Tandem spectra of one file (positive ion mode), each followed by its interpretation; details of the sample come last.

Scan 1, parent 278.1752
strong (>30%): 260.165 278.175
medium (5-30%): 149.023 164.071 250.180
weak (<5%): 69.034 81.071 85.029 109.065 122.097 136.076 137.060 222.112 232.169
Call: C16H24NO3+; most likely C16H23NO3 as [M+H]+. No structure assigned. (p = 0.84). CE 27.5.
Possible structures for C16H23NO3 [M+H]+ (probability): Lycojapodine A, CC1CC2CC(=O)OC3(C1)N1CCCC(=O)C23CCC1 (0.07); CC1CC2CC(=O)C3(O)CC4CN5CCCC23C5(C1)O4 (0.04); CCCCC12C3CC4C5C(C)C(=O)OC5(O3)C1CCN42 (0.04); CC1CC2CC34C(=O)CCCN3CCCC2(O)C(=O)C14 (0.03); something else (0.82)
Annotated peaks: 278.175 C16H24NO3+ precursor; 260.165 C16H22NO2+ loss of H2O; 250.180 C15H24NO2+ loss of CO; 232.169 C15H22NO+ loss of CH2O2; 222.112 C12H16NO3+ loss of C4H8; 164.071 C9H10NO2+; 149.023 C8H5O3+; 137.060 C8H9O2+; 136.076 C8H10NO+; 122.097 C8H12N+; 109.065 C7H9O+; 85.029 C4H5O2+; 81.071 C6H9+; 69.034 C4H5O+

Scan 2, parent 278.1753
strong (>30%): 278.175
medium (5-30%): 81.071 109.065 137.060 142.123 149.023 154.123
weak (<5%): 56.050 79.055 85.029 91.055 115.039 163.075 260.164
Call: C16H24NO3+; most likely C16H23NO3 as [M+H]+. No structure assigned. (p = 0.94). CE 27.5.
Annotated peaks: 278.175 C16H24NO3+ precursor; 260.164 C16H22NO2+ loss of H2O; 163.075 C10H11O2+; 154.123 C9H16NO+; 149.023 C8H5O3+; 142.123 C8H16NO+; 137.060 C8H9O2+; 115.039 C5H7O3+; 109.065 C7H9O+; 91.055 C7H7+; 85.029 C4H5O2+; 81.071 C6H9+; 79.055 C6H7+; 56.050 C3H6N+

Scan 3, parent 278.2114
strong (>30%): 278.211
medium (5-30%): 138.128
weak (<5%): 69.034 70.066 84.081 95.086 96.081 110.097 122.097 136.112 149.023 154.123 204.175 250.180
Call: Ion formula C17H28NO2+; adduct and structure open. (p = 0.99). CE 27.5.
Annotated peaks: 278.211 C17H28NO2+ precursor; 250.180 C15H24NO2+ loss of C2H4; 204.175 C14H22N+ loss of C3H6O2; 154.123 C9H16NO+; 138.128 C9H16N+; 136.112 C9H14N+; 122.097 C8H12N+; 110.097 C7H12N+; 96.081 C6H10N+; 95.086 C7H11+; 84.081 C5H10N+; 70.066 C4H8N+; 69.034 C4H5O+

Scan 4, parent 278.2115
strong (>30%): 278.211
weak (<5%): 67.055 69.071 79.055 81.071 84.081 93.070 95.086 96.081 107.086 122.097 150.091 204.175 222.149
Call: C17H28NO2+; most likely C17H27NO2 as [M+H]+. No structure assigned. (p = 0.83). CE 27.5.
Annotated peaks: 278.211 C17H28NO2+ precursor; 222.149 C13H20NO2+ loss of C4H8; 204.175 C14H22N+ loss of C3H6O2; 150.091 C9H12NO+; 122.097 C8H12N+; 107.086 C8H11+; 96.081 C6H10N+; 95.086 C7H11+; 93.070 C7H9+; 84.081 C5H10N+; 81.071 C6H9+; 79.055 C6H7+; 69.071 C5H9+; 67.055 C5H7+

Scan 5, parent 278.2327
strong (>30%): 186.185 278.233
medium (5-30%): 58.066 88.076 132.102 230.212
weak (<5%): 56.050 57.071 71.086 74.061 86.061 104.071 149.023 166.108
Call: C14H32NO4+; most likely C14H31NO4 as [M+H]+. No structure assigned. Likely class: Organonitrogen compounds. (p = 0.91). CE 27.5.
Possible structures for C14H31NO4 [M+H]+ (probability): CCCCCCCC[N+]([O-])(CCO)CCOCCO (in silico) (0.18); 3-[2,3-dihydroxypropyl(octyl)amino]propane-1,2-diol, CCCCCCCCN(CC(O)CO)CC(O)CO (0.04); something else (0.78)
Annotated peaks: 278.233 C14H32NO4+ precursor; 230.212 C13H28NO2+ loss of CH4O2; 186.185 C11H24NO+ loss of C3H8O3; 166.108 C6H16NO4+; 132.102 C6H14NO2+; 104.071 C4H10NO2+; 88.076 C4H10NO+; 86.061 C4H8NO+; 74.061 C3H8NO+; 71.086 C5H11+; 58.066 C3H8N+; 57.071 C4H9+; 56.050 C3H6N+

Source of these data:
Study organism: Stemona japonica
Mass spectrometer: Q Exactive
Dataset: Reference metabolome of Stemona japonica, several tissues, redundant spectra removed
